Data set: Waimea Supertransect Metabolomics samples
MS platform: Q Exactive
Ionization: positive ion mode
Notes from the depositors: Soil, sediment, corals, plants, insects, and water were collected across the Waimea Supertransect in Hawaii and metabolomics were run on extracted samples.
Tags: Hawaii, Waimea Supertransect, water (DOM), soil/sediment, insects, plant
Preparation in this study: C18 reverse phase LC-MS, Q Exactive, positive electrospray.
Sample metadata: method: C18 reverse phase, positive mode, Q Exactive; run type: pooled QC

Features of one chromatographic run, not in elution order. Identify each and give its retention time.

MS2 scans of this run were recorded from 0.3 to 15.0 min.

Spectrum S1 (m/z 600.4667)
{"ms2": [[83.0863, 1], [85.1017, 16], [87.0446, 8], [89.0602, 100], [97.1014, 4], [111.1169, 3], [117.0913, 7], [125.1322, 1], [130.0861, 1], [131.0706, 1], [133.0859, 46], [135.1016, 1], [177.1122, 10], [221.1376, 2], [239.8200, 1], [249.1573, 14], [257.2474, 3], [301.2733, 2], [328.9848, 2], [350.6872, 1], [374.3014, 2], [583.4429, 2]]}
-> Peaks explained: 177.1122 C8H17O4+, 133.0859 C6H13O3+, 117.0913 C6H13O2+, 89.0602 C4H9O2+, 87.0446 C4H7O2+, 85.1017 C6H13+. Likely formula C30H62O10 ([M+NH4]+, ion C30H66NO10+). Class: Organooxygen compounds. (p = 0.96). RT 1.06 min.
Possible structures for C30H62O10 [M+NH4]+ (probability): CCCCCCCCCCOCC(C)OCC(C)OCCOCCOCCOCCOCCOCCOCCO (0.51); Polidocanol, CCCCCCCCCCCCOCCOCCOCCOCCOCCOCCOCCOCCOCCO (0.03); something else (0.46)

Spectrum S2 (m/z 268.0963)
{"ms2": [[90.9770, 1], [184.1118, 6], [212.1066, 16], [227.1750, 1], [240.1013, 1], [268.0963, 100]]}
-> Peaks explained: 240.1013 C15H14NO2+, 212.1066 C14H14NO+, 184.1118 C13H14N+. The ion is C16H14NO3+. Class: Coumarins and derivatives. (p = 1.00). RT 0.94 min.
Possible structures (probability): Coumarin 343, O=C(O)c1cc2cc3c4c(c2oc1=O)CCCN4CCC3 as [M+H-H2O]+ (0.30); Cc1cc(=O)oc2c1c(=O)n1c3c(cccc23)CCC1 as [M+H]+ (0.04); something else (0.66)

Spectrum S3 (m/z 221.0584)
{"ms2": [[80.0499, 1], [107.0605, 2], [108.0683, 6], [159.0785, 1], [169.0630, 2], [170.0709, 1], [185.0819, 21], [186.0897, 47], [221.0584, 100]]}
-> Likely formula C10H9ClN4 ([M+H]+, ion C10H10ClN4+). (p = 0.98). RT 0.66 min.
Possible structures for C10H9ClN4 [M+H]+ (probability): 4-N-(6-chloropyridazin-3-yl)benzene-1,4-diamine, Nc1ccc(Nc2ccc(Cl)nn2)cc1 (0.15); 4-N-(5-chloropyrimidin-2-yl)benzene-1,4-diamine, Nc1ccc(Nc2ncc(Cl)cn2)cc1 (0.04); Nc1ccc(Nc2nccc(Cl)n2)cc1 (in silico) (0.03); something else (0.78)

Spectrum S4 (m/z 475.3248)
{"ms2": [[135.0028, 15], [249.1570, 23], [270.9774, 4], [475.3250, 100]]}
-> The ion is C24H44N4NaO4+. Class: Lactams. This ion alone may not settle the call. (p = 0.97). RT 0.88 min.

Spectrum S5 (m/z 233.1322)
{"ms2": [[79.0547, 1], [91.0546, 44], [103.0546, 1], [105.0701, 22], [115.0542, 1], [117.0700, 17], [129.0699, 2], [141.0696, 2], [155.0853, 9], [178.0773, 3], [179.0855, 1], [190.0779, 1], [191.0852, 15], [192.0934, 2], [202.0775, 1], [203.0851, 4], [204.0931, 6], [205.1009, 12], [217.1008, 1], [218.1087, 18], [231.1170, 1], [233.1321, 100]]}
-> Main product ions: 117.0700 C9H9+, 105.0701 C8H9+, 91.0546 C7H7+. The ion is C18H17+. (p = 1.00). RT 0.68 min.

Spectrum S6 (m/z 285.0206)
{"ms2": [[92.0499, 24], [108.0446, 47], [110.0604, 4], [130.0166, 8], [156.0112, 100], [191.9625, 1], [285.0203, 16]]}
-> Fragments: 156.0112 C6H6NO2S+, 108.0446 C6H6NO+, 92.0499 C6H6N+. [M+H]+ of Sulfachloropyridazine (C10H9ClN4O2S); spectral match. Nc1ccc(S(=O)(=O)Nc2ccc(Cl)nn2)cc1 Regioisomers cannot be ruled out by MS2. (Benzenoids / Benzene and substituted derivatives). RT 1.01 min.

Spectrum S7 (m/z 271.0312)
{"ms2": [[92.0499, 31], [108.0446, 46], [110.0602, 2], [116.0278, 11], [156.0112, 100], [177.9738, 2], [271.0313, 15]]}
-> Assigned ions: 156.0112 C6H6NO2S+, 108.0446 C6H6NO+. Neutral formula C9H10N4O2S2 ([M+H]+); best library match sulfamethizole, SMILES Cc1nnc(NS(=O)(=O)c2ccc(N)cc2)s1. Compound class: Benzenoids / Benzene and substituted derivatives. RT 0.74 min.

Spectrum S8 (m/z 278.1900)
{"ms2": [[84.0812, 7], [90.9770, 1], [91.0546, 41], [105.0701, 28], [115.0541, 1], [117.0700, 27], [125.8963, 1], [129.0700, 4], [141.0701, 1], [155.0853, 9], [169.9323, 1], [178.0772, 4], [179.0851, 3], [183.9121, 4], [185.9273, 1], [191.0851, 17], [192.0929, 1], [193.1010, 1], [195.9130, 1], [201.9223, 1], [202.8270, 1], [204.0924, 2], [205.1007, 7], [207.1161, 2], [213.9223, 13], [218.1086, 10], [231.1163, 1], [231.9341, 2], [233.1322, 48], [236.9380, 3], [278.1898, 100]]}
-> Fragment formulas: 233.1322 C18H17+, 117.0700 C9H9+, 105.0701 C8H9+, 91.0546 C7H7+. The ion is C20H24N+. Class: Dibenzocycloheptenes. (p = 1.00). RT 3.94 min.
